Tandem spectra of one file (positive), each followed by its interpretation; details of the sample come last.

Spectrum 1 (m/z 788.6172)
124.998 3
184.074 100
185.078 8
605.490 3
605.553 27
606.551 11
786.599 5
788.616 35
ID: PC 36:1, C44H86NO8P, [M+H]+; phosphatidylcholine by its class-specific fragments. Only the total of carbons and double bonds is known. tR 10.7 min.
Assigned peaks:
- 184.074 C5H15NO4P+
- 605.553 C39H73O4+
- 788.616 C44H87NO8P+ (precursor)

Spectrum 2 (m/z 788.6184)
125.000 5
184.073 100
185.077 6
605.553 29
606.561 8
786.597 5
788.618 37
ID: Lipid: PC 36:1 (C44H86NO8P, [M+H]+). tR 10.7 min.
Assigned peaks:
- 125.000 C2H6O4P+
- 184.073 C5H15NO4P+
- 605.553 C39H73O4+
- 788.618 C44H87NO8P+ (precursor)

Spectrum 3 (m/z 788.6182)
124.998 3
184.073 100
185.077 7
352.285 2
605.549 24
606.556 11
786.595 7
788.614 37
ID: [M+H]+ of PC 36:1, C44H86NO8P (rule-based lipid annotation). tR 10.8 min.
Assigned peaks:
- 184.073 C5H15NO4P+
- 605.549 C39H73O4+
- 788.614 C44H87NO8P+ (precursor)

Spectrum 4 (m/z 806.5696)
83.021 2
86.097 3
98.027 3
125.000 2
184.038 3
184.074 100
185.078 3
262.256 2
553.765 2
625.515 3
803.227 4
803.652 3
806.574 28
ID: phosphatidylcholine; PC 38:6; C46H80NO8P; [M+H]+. Only the total of carbons and double bonds is known. tR 11.1 min.
Assigned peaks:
- 184.074 C5H15NO4P+
- 806.574 C46H81NO8P+ (precursor)

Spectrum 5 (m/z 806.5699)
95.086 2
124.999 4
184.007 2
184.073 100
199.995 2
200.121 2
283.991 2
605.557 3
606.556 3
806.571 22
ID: Fragments are those of a phosphatidylcholine. Mass fits PC 38:6, C46H80NO8P, as [M+H]+. tR 11.2 min.
Assigned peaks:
- 184.073 C5H15NO4P+
- 806.571 C46H81NO8P+ (precursor)

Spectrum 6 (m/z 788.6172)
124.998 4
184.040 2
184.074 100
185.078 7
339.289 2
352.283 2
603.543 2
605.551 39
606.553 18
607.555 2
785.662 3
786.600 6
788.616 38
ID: Lipid: PC 36:1 (C44H86NO8P, [M+H]+). Sum composition; the individual chains are not resolved. tR 11.3 min.
Assigned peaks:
- 184.074 C5H15NO4P+
- 605.551 C39H73O4+
- 788.616 C44H87NO8P+ (precursor)

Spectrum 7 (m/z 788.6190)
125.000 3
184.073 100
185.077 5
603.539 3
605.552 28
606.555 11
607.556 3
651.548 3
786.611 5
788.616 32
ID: Fragments are those of a phosphatidylcholine. Mass fits PC 36:1, C44H86NO8P, as [M+H]+. tR 11.3 min.
Assigned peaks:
- 184.073 C5H15NO4P+
- 605.552 C39H73O4+
- 788.616 C44H87NO8P+ (precursor)

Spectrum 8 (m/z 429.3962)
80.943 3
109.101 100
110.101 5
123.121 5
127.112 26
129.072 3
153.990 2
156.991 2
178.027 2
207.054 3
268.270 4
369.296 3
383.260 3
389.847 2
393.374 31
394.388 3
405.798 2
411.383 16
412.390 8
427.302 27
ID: Likely formula C26H52O4 ([M+H]+, ion C26H53O4+). (p = 0.95). tR 11.4 min.
Assigned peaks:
- 109.101 C8H13+
- 127.112 C8H15O+
- 393.374 C26H49O2+ loss of 2 H2O
- 411.383 C26H51O3+ loss of H2O

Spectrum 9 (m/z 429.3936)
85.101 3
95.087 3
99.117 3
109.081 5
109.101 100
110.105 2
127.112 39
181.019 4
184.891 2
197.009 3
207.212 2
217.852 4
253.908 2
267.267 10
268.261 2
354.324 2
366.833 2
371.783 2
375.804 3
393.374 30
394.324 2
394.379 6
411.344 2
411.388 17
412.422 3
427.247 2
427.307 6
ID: Likely formula C26H52O4 ([M+H]+, ion C26H53O4+). Likely class: Fatty Acyls. (p = 0.96). tR 11.4 min.
Assigned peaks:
- 109.101 C8H13+
- 127.112 C8H15O+
- 267.267 C18H35O+
- 393.374 C26H49O2+ loss of 2 H2O

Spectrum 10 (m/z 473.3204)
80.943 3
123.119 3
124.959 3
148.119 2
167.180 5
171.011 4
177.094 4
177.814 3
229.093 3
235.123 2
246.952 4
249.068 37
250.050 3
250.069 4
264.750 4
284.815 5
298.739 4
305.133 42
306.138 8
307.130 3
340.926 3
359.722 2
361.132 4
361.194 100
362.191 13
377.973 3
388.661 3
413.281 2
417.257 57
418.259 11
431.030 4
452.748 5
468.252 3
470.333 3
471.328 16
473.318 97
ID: Likely formula C29H45O3P ([M+H]+, ion C29H46O3P+). (p = 0.90). tR 11.4 min.
Ranked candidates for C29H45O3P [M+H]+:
- CC(C)(C)c1ccc(OP(C)(=O)Oc2ccc(C(C)(C)C)cc2C(C)(C)C)c(C(C)(C)C)c1, p=25%
- bis(2,4-ditert-butylphenyl) methyl phosphite, COP(Oc1ccc(C(C)(C)C)cc1C(C)(C)C)Oc1ccc(C(C)(C)C)cc1C(C)(C)C, p=14%
- Cc1cc(C(C)(C)C)c(OP(O)Oc2ccc(C(C)(C)C)cc2C(C)(C)C)c(C(C)(C)C)c1, p=11%
- not listed, p=50%
Assigned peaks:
- 167.180 C12H23+
- 249.068 C13H14O3P+
- 305.133 C17H22O3P+
- 361.194 C21H30O3P+
- 417.257 C25H38O3P+ loss of C4H8
- 473.318 C29H46O3P+ (precursor)

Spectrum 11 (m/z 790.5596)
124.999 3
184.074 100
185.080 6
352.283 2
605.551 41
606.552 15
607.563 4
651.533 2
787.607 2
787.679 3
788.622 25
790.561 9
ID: PS 36:1, C42H80NO10P, [M+H]+; phosphatidylserine by its class-specific fragments. tR 11.5 min.
Assigned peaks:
- 605.551 C39H73O4+
- 790.561 C42H81NO10P+ (precursor)

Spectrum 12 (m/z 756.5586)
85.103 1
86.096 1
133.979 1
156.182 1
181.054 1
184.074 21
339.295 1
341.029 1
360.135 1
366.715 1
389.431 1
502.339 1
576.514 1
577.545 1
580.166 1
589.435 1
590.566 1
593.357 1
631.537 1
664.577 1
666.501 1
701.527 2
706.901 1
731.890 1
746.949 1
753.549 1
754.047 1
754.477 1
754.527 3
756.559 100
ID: phosphatidylcholine; PC 34:3; C42H78NO8P; [M+H]+. Only the total of carbons and double bonds is known. tR 11.6 min.
Assigned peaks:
- 86.096 C5H12N+
- 184.074 C5H15NO4P+
- 360.135 C19H23NO4P+
- 666.501 C42H69NO3P+ loss of H10O5
- 756.559 C42H79NO8P+ (precursor)

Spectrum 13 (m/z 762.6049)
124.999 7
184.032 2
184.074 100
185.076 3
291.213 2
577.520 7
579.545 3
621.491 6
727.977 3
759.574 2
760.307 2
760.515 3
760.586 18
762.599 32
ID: Lipid: PC 34:0 (C42H84NO8P, [M+H]+). Sum composition; the individual chains are not resolved. tR 11.9 min.
Assigned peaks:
- 124.999 C2H6O4P+
- 184.074 C5H15NO4P+
- 577.520 C37H69O4+
- 621.491 C34H70O7P+
- 762.599 C42H85NO8P+ (precursor)

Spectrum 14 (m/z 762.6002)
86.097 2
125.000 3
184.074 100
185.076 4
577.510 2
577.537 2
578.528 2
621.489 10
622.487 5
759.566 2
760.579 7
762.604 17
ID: [M+H]+ of PC 34:0, C42H84NO8P (rule-based lipid annotation). tR 11.9 min.
Assigned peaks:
- 184.074 C5H15NO4P+
- 621.489 C34H70O7P+
- 762.604 C42H85NO8P+ (precursor)

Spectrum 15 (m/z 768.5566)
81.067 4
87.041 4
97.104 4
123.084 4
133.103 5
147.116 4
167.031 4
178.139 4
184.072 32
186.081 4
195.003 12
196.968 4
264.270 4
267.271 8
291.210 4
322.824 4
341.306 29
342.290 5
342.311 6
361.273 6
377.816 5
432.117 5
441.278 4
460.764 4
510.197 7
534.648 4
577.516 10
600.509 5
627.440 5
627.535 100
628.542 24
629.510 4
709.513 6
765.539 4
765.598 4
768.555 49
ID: Ion formula C43H79NO8P+; adduct and structure open. (p = 0.99). tR 12.0 min.
Assigned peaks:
- 147.116 C11H15+
- 184.072 C9H12O4+•
- 264.270 C18H34N+
- 267.271 C18H35O+
- 341.306 C21H41O3+
- 361.273 C23H37O3+
- 600.509 C35H71NO4P+
- 627.440 C35H64O7P+
- 627.535 C41H71O4+
- 628.542 C37H75NO4P+
- 709.513 C41H74O7P+ loss of C2H5NO
- 768.555 C43H79NO8P+ (precursor)

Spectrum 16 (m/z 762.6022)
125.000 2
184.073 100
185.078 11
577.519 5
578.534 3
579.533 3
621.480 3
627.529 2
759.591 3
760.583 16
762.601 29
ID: PC 34:0, C42H84NO8P, [M+H]+; phosphatidylcholine by its class-specific fragments. tR 12.0 min.
Assigned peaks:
- 184.073 C5H15NO4P+
- 577.519 C37H69O4+
- 762.601 C42H85NO8P+ (precursor)

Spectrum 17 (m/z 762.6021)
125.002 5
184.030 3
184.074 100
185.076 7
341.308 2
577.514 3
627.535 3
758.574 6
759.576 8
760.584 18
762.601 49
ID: Level 3: PC 34:0 | C42H84NO8P | [M+H]+. Sum composition; the individual chains are not resolved. tR 12.0 min.
Assigned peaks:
- 184.074 C5H15NO4P+
- 762.601 C42H85NO8P+ (precursor)

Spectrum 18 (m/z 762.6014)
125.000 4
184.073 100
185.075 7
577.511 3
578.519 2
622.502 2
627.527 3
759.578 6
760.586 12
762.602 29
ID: Lipid: PC 34:0 (C42H84NO8P, [M+H]+). Sum composition; the individual chains are not resolved. tR 12.0 min.
Assigned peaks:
- 125.000 C2H6O4P+
- 184.073 C5H15NO4P+
- 762.602 C42H85NO8P+ (precursor)

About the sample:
Organism or sample type: Mus musculus
Instrument: maXis
Study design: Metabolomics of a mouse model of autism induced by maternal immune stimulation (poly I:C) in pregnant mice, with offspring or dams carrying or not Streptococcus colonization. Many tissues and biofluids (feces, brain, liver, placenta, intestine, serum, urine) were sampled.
Material: fetal intestine
Dataset: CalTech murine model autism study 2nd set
